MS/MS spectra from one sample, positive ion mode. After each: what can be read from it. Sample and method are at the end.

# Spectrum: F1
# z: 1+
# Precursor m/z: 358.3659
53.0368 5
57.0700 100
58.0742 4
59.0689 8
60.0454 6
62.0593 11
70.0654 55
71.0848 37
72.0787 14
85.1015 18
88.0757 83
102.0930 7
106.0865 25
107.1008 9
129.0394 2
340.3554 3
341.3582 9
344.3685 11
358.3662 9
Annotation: Ion formula C22H48NO2+; adduct and structure open. RT 2.9 min.
Peaks: 53.0368: C4H5+ | 57.0700: C4H9+ | 71.0848: C5H11+ | 85.1015: C6H13+ | 358.3662: precursor

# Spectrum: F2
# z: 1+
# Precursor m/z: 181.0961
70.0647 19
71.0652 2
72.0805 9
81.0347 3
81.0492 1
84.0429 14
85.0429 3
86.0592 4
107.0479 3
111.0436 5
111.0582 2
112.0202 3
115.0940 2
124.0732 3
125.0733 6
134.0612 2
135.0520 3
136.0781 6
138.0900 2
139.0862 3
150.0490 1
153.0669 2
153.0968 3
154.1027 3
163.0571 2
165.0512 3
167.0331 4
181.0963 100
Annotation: Ion formula C9H13N2O2+; adduct and structure open. RT 0.5 min.
Peaks: 70.0647: C4H8N+ | 72.0805: C4H10N+ | 81.0347: C5H5O+ | 84.0429: C4H6NO+ | 86.0592: C4H8NO+ | 107.0479: C7H7O+ | 111.0436: C6H7O2+ | 134.0612: C8H8NO+ | 138.0900: C8H12NO+ | 139.0862: C7H11N2O+ | 153.0669: C7H9N2O2+ | 181.0963: precursor

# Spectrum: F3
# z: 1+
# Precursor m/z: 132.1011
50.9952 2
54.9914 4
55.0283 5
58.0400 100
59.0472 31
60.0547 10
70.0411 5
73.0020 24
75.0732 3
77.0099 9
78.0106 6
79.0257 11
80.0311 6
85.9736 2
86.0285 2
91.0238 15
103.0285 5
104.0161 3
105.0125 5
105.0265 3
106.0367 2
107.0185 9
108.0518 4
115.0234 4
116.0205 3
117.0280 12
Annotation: Ion formula C6H14NO2+; adduct and structure open. RT 1.3 min.

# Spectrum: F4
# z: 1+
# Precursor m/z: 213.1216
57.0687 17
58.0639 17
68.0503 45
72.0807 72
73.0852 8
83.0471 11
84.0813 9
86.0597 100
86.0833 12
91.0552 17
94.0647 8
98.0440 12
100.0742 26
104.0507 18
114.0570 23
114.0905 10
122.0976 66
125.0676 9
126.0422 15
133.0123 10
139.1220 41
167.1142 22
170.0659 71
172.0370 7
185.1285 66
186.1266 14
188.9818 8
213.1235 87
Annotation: Likely formula C10H16N2O3 ([M+H]+, ion C10H17N2O3+). Likely class: Carboxylic acids and derivatives. RT 0.7 min.
Chance of each structure for C10H16N2O3 [M+H]+: 0.48 CC(C)C1NC(=O)C2CC(O)CN2C1=O | 0.06 CC(C)C1NC(=O)C2C(O)CCN2C1=O | 0.46 other
Peaks: 57.0687: C4H9+ | 58.0639: C3H8N+ | 68.0503: C4H6N+ | 72.0807: C4H10N+ | 84.0813: C5H10N+ | 86.0597: C4H8NO+ | 91.0552: C7H7+ | 94.0647: C6H8N+ | 100.0742: C5H10NO+ | 104.0507: C7H6N+ | 114.0905: C6H12NO+ | 122.0976: C8H12N+ | 139.1220: C8H15N2+ | 185.1285: C9H17N2O2+ | 213.1235: precursor

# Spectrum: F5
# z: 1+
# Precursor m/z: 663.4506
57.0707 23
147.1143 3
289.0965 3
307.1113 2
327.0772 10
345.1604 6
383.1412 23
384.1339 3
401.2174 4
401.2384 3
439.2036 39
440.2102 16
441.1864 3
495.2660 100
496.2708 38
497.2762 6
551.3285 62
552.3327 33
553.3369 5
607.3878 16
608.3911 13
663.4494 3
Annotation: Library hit: Tris(2,4-di-tert-butylphenyl)phosphate; C42H63O4P; [M+H]+; CC(C)(C)c1ccc(OP(=O)(Oc2ccc(C(C)(C)C)cc2C(C)(C)C)Oc2ccc(C(C)(C)C)cc2C(C)(C)C)c(C(C)(C)C)c1. RT 3.9 min.
Peaks: 383.1412: C22H24O4P+ | 439.2036: C26H32O4P+ | 495.2660: C30H40O4P+ | 551.3285: C34H48O4P+ | 607.3878: C38H56O4P+ | 663.4494: precursor

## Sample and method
Sample origin: Antarctic bacteria
Mass spectrometer: Agilent QTOF
Study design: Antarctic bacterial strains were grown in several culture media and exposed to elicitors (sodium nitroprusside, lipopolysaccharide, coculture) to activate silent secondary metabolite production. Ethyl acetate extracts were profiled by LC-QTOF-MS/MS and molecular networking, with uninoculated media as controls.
Treatment: sodium nitroprusside (SNP)
Medium: YEME
Data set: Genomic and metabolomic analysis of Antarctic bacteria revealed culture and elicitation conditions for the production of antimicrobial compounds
Tags: Metabolome, Antarctic, Bacteria
